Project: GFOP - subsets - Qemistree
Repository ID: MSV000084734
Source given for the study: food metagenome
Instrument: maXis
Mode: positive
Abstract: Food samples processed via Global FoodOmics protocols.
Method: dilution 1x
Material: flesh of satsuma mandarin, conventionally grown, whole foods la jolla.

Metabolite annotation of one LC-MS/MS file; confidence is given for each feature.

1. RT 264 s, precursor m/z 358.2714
Moderate, 5-25%: 245.1870 [C12H25N2O3+], 213.1619 [C11H21N2O2+], 186.1691, 173.1310 [C8H17N2O2+], 160.1344 [C8H18NO2+], 87.1026, 72.0835
Intense, >25%: 185.1666 [C10H21N2O+], 146.1191 [C7H16NO2+], 86.0987 [C5H12N+]
Annotation: Ion C18H36N3O4+, likely [M+H]+ of C18H35N3O4; structure open.

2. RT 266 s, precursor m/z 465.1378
Moderate, 5-25%: 380.1381, 379.1379 [C17H24NaO8+ (loss of C3H2O3)], 271.0439 [C9H12NaO8+], 227.0536 [C8H12NaO6+], 207.1032 [C12H15O3+]
Intense, >25%: 465.1374 [precursor], 422.1529, 421.1483 [C19H26NaO9+ (loss of CO2)], 217.0845 [C11H14NaO3+], 216.0776
Annotation: Ion C20H26NaO11+, likely [M+Na]+ of C20H26O11; structure open.
Possible structures for C20H26O11 [M+Na]+ (probability): CC=Cc1cc(OC)c(OC2OC(COC(=O)CC(=O)O)C(O)C(O)C2O)c(OC)c1 (in silico) 0.18 | none of these 0.82

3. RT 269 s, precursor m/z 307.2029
Moderate, 5-25%: 121.0853, 86.0988
Intense, >25%: 194.1192 [C11H16NO2+], 120.0825 [C8H10N+]
Annotation: Ion C17H27N2O3+, likely [M+H]+ of C17H26N2O3; structure open. Likely class: Carboxylic acids and derivatives.
Possible structures for C17H26N2O3 [M+H]+ (probability): CCOC(=O)C(Cc1ccccc1)NC(=O)C(N)CC(C)C 0.07 | CCOC(=O)C(Cc1ccccc1)NC(=O)C(N)C(C)CC (in silico) 0.06 | none of these 0.87

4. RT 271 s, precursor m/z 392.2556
Moderate, 5-25%: 217.1364 [C13H17N2O+], 194.1183 [C11H16NO2+], 181.1052, 173.1256, 172.1166, 72.0847
Intense, >25%: 185.1667 [C10H21N2O+], 180.1033 [C10H14NO2+], 120.0816 [C8H10N+], 86.0984 [C5H12N+]
Annotation: Ion C21H34N3O4+, likely [M+H]+ of C21H33N3O4; structure open. Likely class: Polypeptides.

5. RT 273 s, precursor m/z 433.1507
Moderate, 5-25%: 246.0511
Intense, >25%: 287.0927 [C16H15O5+], 263.0567 [C13H11O6+], 245.0460 [C13H9O5+], 219.0298 [C11H7O5+], 203.0352 [C11H7O4+], 202.0869, 195.0304 [C9H7O5+], 165.0187 [C8H5O4+], 161.0600 [C10H9O2+]
Annotation: Ion C22H25O9+, likely [M+H]+ of C22H24O9; structure open. Likely class: Flavonoids.
Possible structures for C22H24O9 [M+H]+ (probability): Isosakuranetin 7-O-rhamnoside, COc1ccc(C2CC(=O)c3c(O)cc(OC4OC(C)C(O)C(O)C4O)cc3O2)cc1 0.06 | COc1ccc(C2CC(=O)c3c(O)cc(O)c(C4OC(C)C(O)C(O)C4O)c3O2)cc1 (in silico) 0.04 | none of these 0.90

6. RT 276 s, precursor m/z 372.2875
Moderate, 5-25%: 259.2034 [C13H27N2O3+], 227.1784 [C12H23N2O2+], 87.1023
Intense, >25%: 199.1810 [C11H23N2O+], 146.1191 [C7H16NO2+], 86.0987 [C5H12N+]
Annotation: Ion C19H38N3O4+, likely [M+H]+ of C19H37N3O4; structure open.

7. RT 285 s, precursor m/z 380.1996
Moderate, 5-25%: 233.1300 [C13H17N2O2+], 217.1066, 175.0926, 174.0920 [C11H12NO+], 159.0946, 153.0591, 144.0822 [C10H10N+], 132.0836
Intense, >25%: 216.1044 [C13H14NO2+], 120.0820 [C8H10N+]
Annotation: Ion C22H26N3O3+, likely [M+H]+ of C22H25N3O3; structure open. Likely class: Carboxylic acids and derivatives.
Possible structures for C22H25N3O3 [M+H]+ (probability): CCOC(=O)C(Cc1c[nH]c2ccccc12)NC(=O)C(N)Cc1ccccc1 (in silico) 0.23 | none of these 0.77

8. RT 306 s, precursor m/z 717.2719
Faint, <5%: 658.2554, 557.2118 [C29H33O11+]
Moderate, 5-25%: 657.2525 [C32H42NaO13+ (loss of C2H4O2)], 614.2674, 613.2639, 556.2230
Intense, >25%: 717.2720 [precursor], 555.2193 [C28H36NaO10+]
Annotation: Ion C34H46NaO15+, likely [M+Na]+ of C34H46O15; structure open.
Possible structures for C34H46O15 [M+Na]+ (probability): Nomilin glucoside, CC(=O)OC1CC(=O)OC(C)(C)C2CC(=O)C3(C)C(CCC(C)(C(OC4OC(CO)C(O)C(O)C4O)c4ccoc4)C34OC4C(=O)O)C12C 0.23 | CC(=O)OC(CC(=O)O)C1(C)C(C(C)(C)OC2OC(CO)C(O)C(O)C2O)CC(=O)C2(C)C1CCC1(C)C(c3ccoc3)OC(=O)C3OC312 0.04 | none of these 0.73

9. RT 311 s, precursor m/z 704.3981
Intense, >25%: 686.3869 [C34H52N7O8+ (loss of H2O)], 591.3143 [C28H43N6O8+], 573.3033 [C28H41N6O7+], 419.2297, 407.1944, 391.2362, 318.1825, 306.1462, 284.1992 [C14H26N3O3+], 221.1293 [C12H17N2O2+]
Annotation: Ion C34H54N7O9+, likely [M+H]+ of C34H53N7O9; structure open. Likely class: Carboxylic acids and derivatives.

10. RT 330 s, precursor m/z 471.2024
Moderate, 5-25%: 471.2007 [precursor], 367.1899 [C23H27O4+], 205.0515 [C11H9O4+], 162.0644, 133.0665 [C9H9O+], 95.0155
Intense, >25%: 426.1999, 425.1962 [C25H29O6+ (loss of CH2O2)], 213.0932 [C14H13O2+], 161.0613 [C10H9O2+]
Annotation: [M+H]+ of C26H30O8. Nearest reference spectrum Limonin, CC1(C)OC2CC(=O)OCC23C1CC(=O)C1(C)C3CCC2(C)C(c3ccoc3)OC(=O)C3OC321; the fit is partial, so an isomer is as likely. Class: Lipids and lipid-like molecules > Prenol lipids.

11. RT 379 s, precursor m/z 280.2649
Moderate, 5-25%: 262.2533 [C18H32N+ (loss of H2O)], 121.1022 [C9H13+], 107.0873 [C8H11+], 105.0732, 95.0869 [C7H11+], 91.0561 [C7H7+], 81.0726, 79.0571
Intense, >25%: 280.2639 [precursor], 250.2534 [C17H32N+ (loss of CH2O)]
Annotation: The ion is C18H34NO+.

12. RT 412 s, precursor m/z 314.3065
Faint, <5%: 276.2728
Moderate, 5-25%: 297.2996, 267.2905, 96.0826 [C6H10N+]
Intense, >25%: 296.2957 [C19H38NO+ (loss of H2O)], 278.2863 [C19H36N+ (loss of 2 H2O)], 266.2861 [C18H36N+ (loss of CH4O2)]
Annotation: Ion C19H40NO2+, likely [M+H]+ of C19H39NO2; structure open.

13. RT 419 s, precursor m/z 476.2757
Moderate, 5-25%: 449.1958, 434.2370, 415.2242 [C19H37NaO6P+ (loss of C2H7NO)], 353.2686 [C19H38NaO4+], 339.2938, 314.2779, 195.0036 [C3H9NaO6P+], 120.9665
Intense, >25%: 433.2332 [C19H39NaO7P+ (loss of C2H5N)], 313.2744 [C19H37O3+]
Annotation: Level 3: C21H44NO7P | [M+Na]+ | LPE 16:0 or isomer. The spectrum gives chain length, not branching or attachment site. Compound class: lysophosphatidylethanolamine.

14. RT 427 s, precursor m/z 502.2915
Moderate, 5-25%: 502.2903 [precursor], 475.2150, 460.2532, 441.2405 [C21H39NaO6P+ (loss of C2H7NO)], 379.2841 [C21H40NaO4+], 340.2946, 339.2908, 195.0049, 120.9659
Intense, >25%: 459.2484 [C21H41NaO7P+ (loss of C2H5N)]
Annotation: LPE 18:1, C23H46NO7P, [M+Na]+ (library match).

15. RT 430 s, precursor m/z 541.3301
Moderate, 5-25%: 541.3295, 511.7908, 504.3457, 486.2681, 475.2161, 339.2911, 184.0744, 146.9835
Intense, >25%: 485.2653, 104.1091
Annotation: No annotation.

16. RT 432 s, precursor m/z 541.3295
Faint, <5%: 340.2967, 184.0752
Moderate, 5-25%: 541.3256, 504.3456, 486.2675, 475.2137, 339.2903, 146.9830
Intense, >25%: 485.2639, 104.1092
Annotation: No confident match or formula.

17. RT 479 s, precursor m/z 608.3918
Faint, <5%: 590.3884 [C30H57NO8P+ (loss of H2O)], 469.3817 [C28H54O3P+], 180.1006
Moderate, 5-25%: 468.3753, 365.1041, 313.2726, 173.1186 [C9H17O3+], 155.1051, 109.1037
Intense, >25%: 467.3729 [C28H51O5+]
Annotation: The ion is C30H59NO9P+. Likely class: Glycerophospholipids.

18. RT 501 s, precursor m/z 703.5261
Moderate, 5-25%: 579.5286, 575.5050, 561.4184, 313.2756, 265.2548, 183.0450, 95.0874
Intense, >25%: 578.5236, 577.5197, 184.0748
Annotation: Not annotated.

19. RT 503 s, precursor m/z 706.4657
Faint, <5%: 579.5212, 239.2400, 125.0018
Moderate, 5-25%: 706.4641 [precursor], 578.5224, 185.0781
Intense, >25%: 577.5186, 184.0747 [C5H15NO4P+]
Annotation: Lipid PS 30:1 (C36H68NO10P, [M+H]+); chains and positions are not fixed.

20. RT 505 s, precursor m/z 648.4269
Moderate, 5-25%: 300.2940 [C18H38NO2+], 269.1751 [C15H25O4+], 261.0347, 238.1808 [C14H24NO2+], 162.0797, 149.1336 [C11H17+], 138.0588
Intense, >25%: 538.5212, 508.4077, 507.4075 [C31H55O5+]
Annotation: The ion is C33H63NO9P+. Likely class: Glycerophospholipids.

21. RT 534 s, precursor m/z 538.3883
Faint, <5%: 399.3717
Moderate, 5-25%: 398.3729, 367.3817, 366.3758 [C24H48NO+], 365.1092, 282.2836 [C18H36NO+]
Intense, >25%: 397.3680 [C25H49O3+]
Annotation: lysophosphatidylethanolamine; LPE 22:0; C27H56NO7P; [M+H]+.

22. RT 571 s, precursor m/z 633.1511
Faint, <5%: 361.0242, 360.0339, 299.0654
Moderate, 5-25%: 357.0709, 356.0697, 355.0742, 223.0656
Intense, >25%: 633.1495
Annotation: Unknown.

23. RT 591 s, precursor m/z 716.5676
Moderate, 5-25%: 555.5189 [C38H67O2+], 518.4937 [C34H64NO2+], 316.2857 [C18H38NO3+], 256.2660 [C16H34NO+]
Intense, >25%: 554.5146 [C34H68NO4+], 537.5079, 536.5045 [C34H66NO3+], 298.2755 [C18H36NO2+], 280.2657 [C18H34NO+], 262.2543 [C18H32N+]
Annotation: Ion C40H78NO9+, likely [M+H]+ of C40H77NO9; structure open. Likely class: Fatty Acyls.

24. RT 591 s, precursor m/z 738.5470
Moderate, 5-25%: 735.5765, 595.4762, 555.5121, 551.5022, 186.0788, 185.0788, 149.0007 [C4H6O4P+]
Intense, >25%: 738.5493 [precursor], 736.5352, 184.0747 [C5H15NO4P+]
Annotation: [M+H]+ of PC O-34:5, C42H76NO7P (rule-based lipid annotation).

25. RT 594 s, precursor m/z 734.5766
Moderate, 5-25%: 573.5300, 536.5044 [C34H66NO3+], 283.2841, 264.2702 [C18H34N+], 184.0750
Intense, >25%: 572.5247 [C34H70NO5+], 555.5189, 554.5154 [C34H68NO4+], 300.2910 [C18H38NO2+], 282.2807 [C18H36NO+]
Annotation: Ion C40H80NO10+, likely [M+H]+ of C40H79NO10; structure open.

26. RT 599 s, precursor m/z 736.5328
Faint, <5%: 734.5699, 734.4669, 691.4331, 593.4588, 571.4699, 551.5054 [C35H67O4+], 300.2917 [C18H38NO2+], 164.0109 [C4H7NO4P+]
Moderate, 5-25%: 184.0749 [C5H15NO4P+]
Intense, >25%: 736.5332 [precursor]
Annotation: Level 3: PC O-34:6 | C42H74NO7P | [M+H]+. Only the total of carbons and double bonds is known.

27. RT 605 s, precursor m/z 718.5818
Moderate, 5-25%: 557.5345, 536.5059 [C34H66NO3+], 520.5093 [C34H66NO2+], 318.3019 [C18H40NO3+], 264.2694 [C18H34N+]
Intense, >25%: 556.5305 [C34H70NO4+], 539.5233, 538.5196 [C34H68NO3+], 300.2908 [C18H38NO2+], 282.2812 [C18H36NO+]
Annotation: Ion C40H80NO9+, likely [M+H]+ of C40H79NO9; structure open. Likely class: Fatty Acyls.

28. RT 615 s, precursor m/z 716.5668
Moderate, 5-25%: 537.5084, 536.5046 [C34H66NO3+], 520.5074, 519.4973, 518.4943, 506.4939 [C33H64NO2+], 282.2805 [C18H36NO+], 265.2733, 252.2701 [C17H34N+]
Intense, >25%: 264.2700 [C18H34N+]
Annotation: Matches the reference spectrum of HexCer 34:1;O3: C40H77NO9, ion [M+H]+. Class: hexosylceramide.

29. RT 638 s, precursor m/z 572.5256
Moderate, 5-25%: 555.5189, 536.5038 [C34H66NO3+ (loss of 2 H2O)], 301.2942, 283.2835, 265.2560 [C18H33O+], 252.2710 [C17H34N+]
Intense, >25%: 554.5154 [C34H68NO4+ (loss of H2O)], 300.2909 [C18H38NO2+], 282.2807 [C18H36NO+], 264.2701 [C18H34N+]
Annotation: Ion C34H70NO5+, likely [M+H]+ of C34H69NO5; structure open.

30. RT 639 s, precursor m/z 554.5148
Faint, <5%: 516.4785, 316.2861 [C18H38NO3+], 281.2678
Moderate, 5-25%: 537.5073, 536.5045 [C34H66NO3+ (loss of H2O)], 298.2747 [C18H36NO2+], 263.2579, 250.2539 [C17H32N+]
Intense, >25%: 280.2644 [C18H34NO+], 262.2545 [C18H32N+]
Annotation: The ion is C34H68NO4+.

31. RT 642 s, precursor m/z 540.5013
Moderate, 5-25%: 504.4752, 268.2676 [C17H34NO+], 265.2744, 252.2696 [C17H34N+], 251.2577, 203.0532
Intense, >25%: 282.2814 [C18H36NO+], 264.2700 [C18H34N+], 250.2542 [C17H32N+], 238.2556 [C16H32N+]
Annotation: The ion is C33H66NO4+.

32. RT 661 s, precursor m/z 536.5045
Faint, <5%: 281.2685, 256.2653
Moderate, 5-25%: 280.2650 [C18H34NO+], 263.2577, 250.2540 [C17H32N+]
Intense, >25%: 262.2540 [C18H32N+]
Annotation: Ion C34H66NO3+, likely [M+H]+ of C34H65NO3; structure open.

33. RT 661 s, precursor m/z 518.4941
Faint, <5%: 281.2686, 94.0674
Moderate, 5-25%: 280.2647 [C18H34NO+], 263.2557, 256.2675 [C16H34NO+], 250.2550 [C17H32N+]
Intense, >25%: 262.2544 [C18H32N+]
Annotation: The ion is C34H64NO2+. Likely class: Sphingolipids.

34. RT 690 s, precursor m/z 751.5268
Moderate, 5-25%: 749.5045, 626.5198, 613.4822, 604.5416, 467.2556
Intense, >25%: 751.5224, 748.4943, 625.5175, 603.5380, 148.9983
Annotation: No confident match or formula.

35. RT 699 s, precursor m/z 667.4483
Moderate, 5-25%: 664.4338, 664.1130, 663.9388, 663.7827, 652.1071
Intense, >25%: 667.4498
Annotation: Not annotated.

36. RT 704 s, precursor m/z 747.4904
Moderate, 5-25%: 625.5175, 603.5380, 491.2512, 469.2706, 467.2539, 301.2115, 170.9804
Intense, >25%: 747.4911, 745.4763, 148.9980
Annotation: No confident match or formula.

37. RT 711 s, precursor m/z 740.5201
Moderate, 5-25%: 737.4949, 694.4565, 601.5157, 596.4771, 574.4926, 164.0091, 120.9675, 109.1048
Intense, >25%: 600.5070 [C38H66NO4+], 599.5048 [C39H67O4+]
Annotation: Ion C41H75NO8P+, likely [M+H]+ of C41H74NO8P; structure open.
